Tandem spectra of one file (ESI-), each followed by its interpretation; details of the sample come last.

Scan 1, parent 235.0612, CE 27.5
strong (>30%): 176.0479 [C10H8O3-•] 235.0614 [C12H11O5- (precursor)]
medium (5-30%): 191.0716 [C11H11O3- (CO2 lost)] 220.0376
weak (<5%): 148.0529
-> Likely formula C12H12O5 ([M-H]-, ion C12H11O5-). (p = 0.98).
Chance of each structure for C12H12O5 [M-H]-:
  COc1c(O)c(CCC(=O)O)cc2ccoc12: 0.12
  COc1c(O)cc2ccoc(CCC(=O)O)c1-2: 0.03
  something else: 0.85

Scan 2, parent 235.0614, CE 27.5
strong (>30%): 220.0378 [C11H8O5-•] 235.0613 [C12H11O5- (precursor)]
weak (<5%): 75.0088 146.0376 161.0609 175.0401 176.0476 190.0272 205.0503 [C11H9O4- (CH2O lost)]
-> Likely formula C12H12O5 ([M-H]-, ion C12H11O5-). (p = 0.98).

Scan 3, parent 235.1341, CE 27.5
strong (>30%): 65.0397 [C5H5- (C9H14O3 lost)] 125.0971 [C8H13O- (C6H6O2 lost)] 235.1340 [C14H19O3- (precursor)]
medium (5-30%): 59.0138 [C2H3O2- (C12H16O lost)] 97.0659 [C6H9O- (C8H10O2 lost)]
weak (<5%): 217.1238
-> Ion formula C14H19O3-; adduct and structure open. (p = 1.00).

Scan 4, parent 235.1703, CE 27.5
strong (>30%): 235.1704 [C15H23O2- (precursor)]
medium (5-30%): 59.0137 [C2H3O2- (C13H20 lost)]
weak (<5%): 54.0457 166.8551 204.0646 205.8454
-> Ion formula C15H23O2-; adduct and structure open. (p = 0.97).

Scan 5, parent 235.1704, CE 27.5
strong (>30%): 235.1705 [C15H23O2- (precursor)]
medium (5-30%): 59.0137 [C2H3O2- (C13H20 lost)]
weak (<5%): 55.9631 61.0180 82.9482 83.0504 [C5H7O- (C10H16O lost)] 89.9456 127.0398 140.9176 199.0238
-> Ion formula C15H23O2-; adduct and structure open. (p = 0.97).

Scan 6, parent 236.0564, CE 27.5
strong (>30%): 192.0668 [C10H10NO3- (CO2 lost)] 236.0567 [C11H10NO5- (precursor)]
medium (5-30%): 107.0502 [C7H7O- (C4H3NO4 lost)] 133.0296 [C8H5O2- (C3H5NO3 lost)] 135.0453 [C8H7O2- (C3H3NO3 lost)]
weak (<5%): 93.0344 [C6H5O- (C5H5NO4 lost)] 109.0294 151.0397 163.0402 164.0719 [C9H10NO2- (C2O3 lost)]
-> Likely formula C11H11NO5 ([M-H]-, ion C11H10NO5-). (p = 0.87).

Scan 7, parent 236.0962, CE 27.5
strong (>30%): 79.9573 236.0962 [C9H18NO4S- (precursor)]
medium (5-30%): 126.1288 [C8H16N- (CH2O4S lost)] 172.1341 [C9H18NO2- (O2S lost)]
-> Likely formula C9H19NO4S ([M-H]-, ion C9H18NO4S-). (p = 0.99).
Chance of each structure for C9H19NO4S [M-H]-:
  (dibutylamino)-oxomethanesulfonic acid, CCCCN(CCCC)C(=O)S(=O)(=O)O: 0.11
  something else: 0.89

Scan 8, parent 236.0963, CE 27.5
strong (>30%): 79.9574 236.0963 [C9H18NO4S- (precursor)]
medium (5-30%): 126.1288 [C8H16N- (CH2O4S lost)] 172.1343 [C9H18NO2- (O2S lost)]
-> Likely formula C9H19NO4S ([M-H]-, ion C9H18NO4S-). (p = 0.99).
Chance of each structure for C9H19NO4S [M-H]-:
  (dibutylamino)-oxomethanesulfonic acid, CCCCN(CCCC)C(=O)S(=O)(=O)O: 0.11
  something else: 0.89

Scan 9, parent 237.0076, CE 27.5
strong (>30%): 115.0036 [C4H3O4- (C3H6O3S lost)] 120.9965 [C3H5O3S- (C4H4O4 lost)]
medium (5-30%): 71.0138 [C3H3O2- (C4H6O5S lost)] 75.0086 [C2H3O3- (C5H6O4S lost)] 105.0016 [C3H5O2S- (C4H4O5 lost)] 148.9912 [C4H5O4S- (C3H4O3 lost)] 237.0072 [C7H9O7S- (precursor)]
-> Ion formula C7H9O7S-; adduct and structure open. (p = 1.00).

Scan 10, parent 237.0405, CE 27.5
strong (>30%): 222.0172 [C10H6O6-•]
medium (5-30%): 237.0407 [C11H9O6- (precursor)]
weak (<5%): 140.0118 149.0244
-> Likely formula C11H10O6 ([M-H]-, ion C11H9O6-). (p = 0.93).
Chance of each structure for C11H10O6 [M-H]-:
  5,7-dihydroxy-2,6-dimethoxychromen-4-one, COc1cc(=O)c2c(O)c(OC)c(O)cc2o1: 0.30
  COc1c(O)cc2cc(CO)oc(=O)c2c1O: 0.11
  6,8-Dihydroxy-5,7-dimethoxycoumarin, COc1c(O)c(OC)c2ccc(=O)oc2c1O: 0.10
  6,8-dihydroxy-3-hydroxymethyl-5-methoxyisocoumarin, COc1c(O)cc(O)c2c(=O)oc(CO)cc12: 0.05
  something else: 0.44

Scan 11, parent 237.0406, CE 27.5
strong (>30%): 178.0273 [C9H6O4-•] 237.0406 [C11H9O6- (precursor)]
medium (5-30%): 193.0508 [C10H9O4- (CO2 lost)] 222.0169
weak (<5%): 108.0216 123.0089 123.0452
-> Likely formula C11H10O6 ([M-H]-, ion C11H9O6-). (p = 0.99).
Chance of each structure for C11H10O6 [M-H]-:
  4-(4-hydroxy-3-methoxyphenyl)-2,4-dioxobutanoic acid, COc1cc(C(=O)CC(=O)C(=O)O)ccc1O: 0.15
  something else: 0.85

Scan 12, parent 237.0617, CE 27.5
strong (>30%): 75.0087 [C2H3O3- (C6H10O5 lost)] 237.0618 [C8H13O8- (precursor)]
medium (5-30%): 59.0137 [C2H3O2- (C6H10O6 lost)] 71.0138 [C3H3O2- (C5H10O6 lost)] 85.0294 [C4H5O2- (C4H8O6 lost)] 89.0244 [C3H5O3- (C5H8O5 lost)] 101.0244 [C4H5O3- (C4H8O5 lost)] 120.9962 134.0376 161.0246
-> Likely formula C8H14O8 ([M-H]-, ion C8H13O8-). (p = 0.94).

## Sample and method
Source given for the study: Coptis chinensis
Mass spectrometer: Q Exactive
Title: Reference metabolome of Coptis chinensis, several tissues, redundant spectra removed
